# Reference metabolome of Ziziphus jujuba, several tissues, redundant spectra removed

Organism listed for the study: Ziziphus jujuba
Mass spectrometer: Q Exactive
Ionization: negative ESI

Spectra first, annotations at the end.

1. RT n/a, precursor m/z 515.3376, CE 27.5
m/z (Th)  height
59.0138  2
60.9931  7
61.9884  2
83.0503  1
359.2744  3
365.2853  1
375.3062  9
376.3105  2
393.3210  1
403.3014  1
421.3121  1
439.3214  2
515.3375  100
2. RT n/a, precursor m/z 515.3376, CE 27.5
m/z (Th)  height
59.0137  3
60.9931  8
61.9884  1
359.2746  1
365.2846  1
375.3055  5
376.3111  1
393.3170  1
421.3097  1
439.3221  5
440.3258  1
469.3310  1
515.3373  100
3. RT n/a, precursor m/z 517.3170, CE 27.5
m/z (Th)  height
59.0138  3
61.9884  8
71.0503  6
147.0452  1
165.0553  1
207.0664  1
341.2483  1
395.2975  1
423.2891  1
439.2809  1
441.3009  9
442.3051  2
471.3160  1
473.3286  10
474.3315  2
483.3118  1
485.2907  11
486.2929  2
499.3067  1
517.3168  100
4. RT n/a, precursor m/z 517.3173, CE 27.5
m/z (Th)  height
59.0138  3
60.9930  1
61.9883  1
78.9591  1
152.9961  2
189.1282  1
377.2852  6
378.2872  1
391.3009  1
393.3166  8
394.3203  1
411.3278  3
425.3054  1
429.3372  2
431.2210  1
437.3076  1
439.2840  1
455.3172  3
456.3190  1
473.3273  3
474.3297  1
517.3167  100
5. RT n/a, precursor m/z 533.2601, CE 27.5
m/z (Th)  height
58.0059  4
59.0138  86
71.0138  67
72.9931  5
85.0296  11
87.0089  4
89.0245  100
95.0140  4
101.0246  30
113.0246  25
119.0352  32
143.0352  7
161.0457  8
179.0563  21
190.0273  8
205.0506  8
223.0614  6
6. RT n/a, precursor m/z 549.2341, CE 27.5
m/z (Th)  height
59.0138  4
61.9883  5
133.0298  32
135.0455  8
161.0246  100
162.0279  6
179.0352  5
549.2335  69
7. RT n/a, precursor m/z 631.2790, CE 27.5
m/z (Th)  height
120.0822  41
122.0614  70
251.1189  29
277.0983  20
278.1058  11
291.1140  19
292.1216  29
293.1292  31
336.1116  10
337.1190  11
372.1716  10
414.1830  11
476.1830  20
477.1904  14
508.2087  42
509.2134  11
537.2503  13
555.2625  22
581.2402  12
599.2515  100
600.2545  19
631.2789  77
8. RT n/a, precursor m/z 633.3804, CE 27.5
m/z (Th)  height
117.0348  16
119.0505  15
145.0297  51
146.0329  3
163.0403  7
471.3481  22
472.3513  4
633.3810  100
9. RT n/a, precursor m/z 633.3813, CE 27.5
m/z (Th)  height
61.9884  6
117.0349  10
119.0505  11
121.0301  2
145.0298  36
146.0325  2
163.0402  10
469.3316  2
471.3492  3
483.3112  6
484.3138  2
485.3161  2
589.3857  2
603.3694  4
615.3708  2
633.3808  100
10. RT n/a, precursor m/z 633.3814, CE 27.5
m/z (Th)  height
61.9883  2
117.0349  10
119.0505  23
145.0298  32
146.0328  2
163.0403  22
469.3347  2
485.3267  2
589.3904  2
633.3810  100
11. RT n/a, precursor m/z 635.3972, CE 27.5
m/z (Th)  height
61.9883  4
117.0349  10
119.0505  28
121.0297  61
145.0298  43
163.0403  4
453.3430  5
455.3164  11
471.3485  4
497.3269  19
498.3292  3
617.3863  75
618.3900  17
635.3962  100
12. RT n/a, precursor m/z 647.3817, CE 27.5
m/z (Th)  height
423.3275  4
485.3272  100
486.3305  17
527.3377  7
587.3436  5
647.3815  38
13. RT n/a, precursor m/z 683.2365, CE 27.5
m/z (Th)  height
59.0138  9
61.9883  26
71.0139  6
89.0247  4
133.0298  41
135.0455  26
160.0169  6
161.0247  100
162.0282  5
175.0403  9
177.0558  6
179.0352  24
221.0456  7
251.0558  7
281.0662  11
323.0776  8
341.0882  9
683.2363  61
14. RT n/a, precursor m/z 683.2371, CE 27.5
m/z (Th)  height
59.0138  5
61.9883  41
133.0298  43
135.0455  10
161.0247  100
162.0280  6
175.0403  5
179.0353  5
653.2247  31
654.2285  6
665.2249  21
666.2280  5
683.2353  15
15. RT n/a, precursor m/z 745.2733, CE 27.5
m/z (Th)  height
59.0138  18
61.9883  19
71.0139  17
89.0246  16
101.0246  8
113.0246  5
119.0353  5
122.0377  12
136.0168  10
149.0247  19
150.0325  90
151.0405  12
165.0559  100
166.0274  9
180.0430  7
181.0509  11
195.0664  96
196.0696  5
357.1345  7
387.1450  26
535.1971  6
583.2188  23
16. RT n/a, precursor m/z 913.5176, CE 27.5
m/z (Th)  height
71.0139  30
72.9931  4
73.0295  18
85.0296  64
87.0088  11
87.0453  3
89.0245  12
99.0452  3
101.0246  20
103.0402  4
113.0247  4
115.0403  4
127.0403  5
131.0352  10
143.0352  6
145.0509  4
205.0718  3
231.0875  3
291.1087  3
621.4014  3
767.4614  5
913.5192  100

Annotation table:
1 (515.3376): The ion is C31H47O6-. Likely class: Prenol lipids.
Peak assignments: 59.0138 C2H3O2-; 60.9931 CHO3-; 83.0503 C5H7O-; 365.2853 C26H37O-; 375.3062 C28H39-; 403.3014 C29H39O-; 421.3121 C29H41O2-; 439.3214 C29H43O3-; 515.3375 C31H47O6- precursor
2 (515.3376): The ion is C31H47O6-. Likely class: Prenol lipids.
Peak assignments: 59.0137 C2H3O2-; 60.9931 CHO3-; 365.2846 C26H37O-; 375.3055 C28H39-; 393.3170 C28H41O-; 439.3221 C29H43O3-; 515.3373 C31H47O6- precursor
3 (517.3170): The ion is C30H45O7-. (p = 0.95).
Peak assignments: 59.0138 C2H3O2-; 71.0503 C4H7O-; 147.0452 C9H7O2-; 165.0553 C9H9O3-; 207.0664 C11H11O4-; 341.2483 C23H33O2-; 441.3009 C28H41O4-; 473.3286 C29H45O5-; 485.2907 C29H41O6-; 499.3067 C30H43O6-; 517.3168 C30H45O7- precursor
4 (517.3173): The ion is C30H45O7-. (p = 1.00).
Peak assignments: 59.0138 C2H3O2-; 60.9930 CHO3-; 189.1282 C13H17O-; 377.2852 C27H37O-; 391.3009 C28H39O-; 393.3166 C28H41O-; 411.3278 C28H43O2-; 425.3054 C28H41O3-; 429.3372 C28H45O3-; 437.3076 C29H41O3-; 455.3172 C29H43O4-; 473.3273 C29H45O5-; 517.3167 C30H45O7- precursor
5 (533.2601): The ion is C25H41O12-. (p = 1.00).
Peak assignments: 59.0138 C2H3O2-; 71.0138 C3H3O2-; 72.9931 C2HO3-; 85.0296 C4H5O2-; 87.0089 C3H3O3-; 89.0245 C3H5O3-; 95.0140 C5H3O2-; 101.0246 C4H5O3-; 113.0246 C5H5O3-; 119.0352 C4H7O4-; 143.0352 C6H7O4-; 161.0457 C6H9O5-; 179.0563 C6H11O6-; 205.0506 C11H9O4-; 223.0614 C11H11O5-
6 (549.2341): Ion C28H37O11-, likely [M-H]- of C28H38O11; structure open.
Peak assignments: 59.0138 C2H3O2-; 133.0298 C8H5O2-; 135.0455 C8H7O2-; 161.0246 C9H5O3-; 179.0352 C9H7O4-; 549.2335 C28H37O11- precursor
Possible structures for C28H38O11 [M-H]- (probability): CC(C=CC1(O)C(C)CC(=O)CC1(C)C)OC1OC(COC(=O)C=Cc2ccc(O)c(O)c2)C(O)C(O)C1O, p=0.10; something else, p=0.90
7 (631.2790): Ion C34H39N4O8-, likely [M-H]- of C34H40N4O8; structure open.
Peak assignments: 120.0822 C8H10N-; 122.0614 C7H8NO-; 251.1189 C16H15N2O-; 277.0983 C17H13N2O2-; 278.1058 C17H14N2O2-•; 291.1140 C18H15N2O2-; 292.1216 C18H16N2O2-•; 293.1292 C18H17N2O2-; 337.1190 C19H17N2O4-; 372.1716 C23H22N3O2-; 414.1830 C25H24N3O3-; 476.1830 C26H26N3O6-; 477.1904 C26H27N3O6-•; 508.2087 C27H30N3O7-; 555.2625 C32H35N4O5-; 581.2402 C33H33N4O6-; 599.2515 C33H35N4O7-; 631.2789 C34H39N4O8- precursor
Possible structures for C34H40N4O8 [M-H]- (probability): C=CC1=C(C)C(Cc2[nH]c(C3c4[nH]c(CC5NC(=O)C(C)=C5CCO)c(C)c4C(=O)C3C(=O)OC)c(CCC(=O)O)c2C)NC1=O, p=0.08; C=CC1=C(C)C(C(O)c2[nH]c(C3c4[nH]c(CC5NC(=O)C(C)=C5CC)c(C)c4C(=O)C3C(=O)OC)c(CCC(=O)O)c2C)NC1=O (in silico), p=0.03; something else, p=0.89
8 (633.3804): Ion C39H53O7-, likely [M-H]- of C39H54O7; structure open.
Peak assignments: 117.0348 C8H5O-; 119.0505 C8H7O-; 145.0297 C9H5O2-; 163.0403 C9H7O3-; 471.3481 C30H47O4-; 633.3810 C39H53O7- precursor
Possible structures for C39H54O7 [M-H]- (probability): 3-O-trans-p-coumaroyltormentic acid, CC1CCC2(C(=O)O)CCC3(C)C(=CCC4C5(C)CC(O)C(OC(=O)C=Cc6ccc(O)cc6)C(C)(C)C5CCC43C)C2C1(C)O, p=0.18; 3-O-Coumaroylarjunolic acid, CC1(C)CCC2(C(=O)O)CCC3(C)C(=CCC4C5(C)CC(O)C(OC(=O)C=Cc6ccc(O)cc6)C(C)(CO)C5CCC43C)C2C1, p=0.04; CC12C=C3CC(=O)C4C(C)(COC(=O)C=Cc5ccc(O)cc5)C(O)CCC4(C)C3CCC1C1(C)CCC(O)C(C)(CO)C1CC2, p=0.03; something else, p=0.75
9 (633.3813): The ion is C39H53O7-.
Peak assignments: 117.0349 C8H5O-; 119.0505 C8H7O-; 121.0301 C7H5O2-; 145.0298 C9H5O2-; 163.0402 C9H7O3-; 469.3316 C30H45O4-; 471.3492 C30H47O4-; 483.3112 C30H43O5-; 603.3694 C38H51O6-; 615.3708 C39H51O6-; 633.3808 C39H53O7- precursor
10 (633.3814): Ion C39H53O7-, likely [M-H]- of C39H54O7; structure open. (p = 0.95).
Peak assignments: 117.0349 C8H5O-; 119.0505 C8H7O-; 145.0298 C9H5O2-; 163.0403 C9H7O3-; 485.3267 C30H45O5-; 589.3904 C38H53O5-; 633.3810 C39H53O7- precursor
Possible structures for C39H54O7 [M-H]- (probability): 3-O-trans-p-coumaroyltormentic acid, CC1CCC2(C(=O)O)CCC3(C)C(=CCC4C5(C)CC(O)C(OC(=O)C=Cc6ccc(O)cc6)C(C)(C)C5CCC43C)C2C1(C)O, p=0.18; 3-O-Coumaroylarjunolic acid, CC1(C)CCC2(C(=O)O)CCC3(C)C(=CCC4C5(C)CC(O)C(OC(=O)C=Cc6ccc(O)cc6)C(C)(CO)C5CCC43C)C2C1, p=0.04; CC12C=C3CC(=O)C4C(C)(COC(=O)C=Cc5ccc(O)cc5)C(O)CCC4(C)C3CCC1C1(C)CCC(O)C(C)(CO)C1CC2, p=0.03; something else, p=0.75
11 (635.3972): Ion C39H55O7-, likely [M-H]- of C39H56O7; structure open. Likely class: Prenol lipids. (p = 0.98).
Peak assignments: 117.0349 C8H5O-; 119.0505 C8H7O-; 121.0297 C7H5O2-; 145.0298 C9H5O2-; 163.0403 C9H7O3-; 455.3164 C29H43O4-; 471.3485 C30H47O4-; 497.3269 C31H45O5-; 617.3863 C39H53O6-; 635.3962 C39H55O7- precursor
12 (647.3817): Ion C36H55O10-, likely [M-H]- of C36H56O10; structure open. Likely class: Prenol lipids. (p = 0.99).
Peak assignments: 423.3275 C29H43O2-; 485.3272 C30H45O5-; 527.3377 C32H47O6-; 647.3815 C36H55O10- precursor
13 (683.2365): The ion is C35H39O14-. Likely class: Lignan glycosides.
Peak assignments: 59.0138 C2H3O2-; 71.0139 C3H3O2-; 89.0247 C3H5O3-; 133.0298 C8H5O2-; 135.0455 C8H7O2-; 161.0247 C9H5O3-; 175.0403 C10H7O3-; 177.0558 C10H9O3-; 179.0352 C9H7O4-; 221.0456 C11H9O5-; 251.0558 C12H11O6-; 281.0662 C13H13O7-; 323.0776 C15H15O8-; 341.0882 C15H17O9-; 683.2363 C35H39O14- precursor
14 (683.2371): The ion is C35H39O14-. Likely class: Lignan glycosides. (p = 1.00).
Peak assignments: 59.0138 C2H3O2-; 133.0298 C8H5O2-; 135.0455 C8H7O2-; 161.0247 C9H5O3-; 175.0403 C10H7O3-; 179.0353 C9H7O4-; 653.2247 C34H37O13-; 665.2249 C35H37O13-; 683.2353 C35H39O14- precursor
15 (745.2733): The ion is C37H45O16-. Likely class: Lignan glycosides. (p = 1.00).
Peak assignments: 59.0138 C2H3O2-; 71.0139 C3H3O2-; 89.0246 C3H5O3-; 101.0246 C4H5O3-; 113.0246 C5H5O3-; 119.0353 C4H7O4-; 122.0377 C7H6O2-•; 136.0168 C7H4O3-•; 149.0247 C8H5O3-; 150.0325 C8H6O3-•; 151.0405 C8H7O3-; 165.0559 C9H9O3-; 181.0509 C9H9O4-; 195.0664 C10H11O4-; 357.1345 C20H21O6-; 387.1450 C21H23O7-; 535.1971 C30H31O9-; 583.2188 C31H35O11-
16 (913.5176): Formula C46H76O15 ([M+HCOO]-), rings plus double bonds: 9. No structure assigned.
Peak assignments: 71.0139 C3H3O2-; 72.9931 C2HO3-; 73.0295 C3H5O2-; 85.0296 C4H5O2-; 87.0088 C3H3O3-; 87.0453 C4H7O2-; 89.0245 C3H5O3-; 99.0452 C5H7O2-; 101.0246 C4H5O3-; 103.0402 C4H7O3-; 113.0247 C5H5O3-; 115.0403 C5H7O3-; 127.0403 C6H7O3-; 131.0352 C5H7O4-; 143.0352 C6H7O4-; 145.0509 C6H9O4-; 205.0718 C8H13O6-; 231.0875 C10H15O6-; 291.1087 C12H19O8-; 621.4014 C35H57O9-; 767.4614 C41H67O13-; 913.5192 C47H77O17- precursor
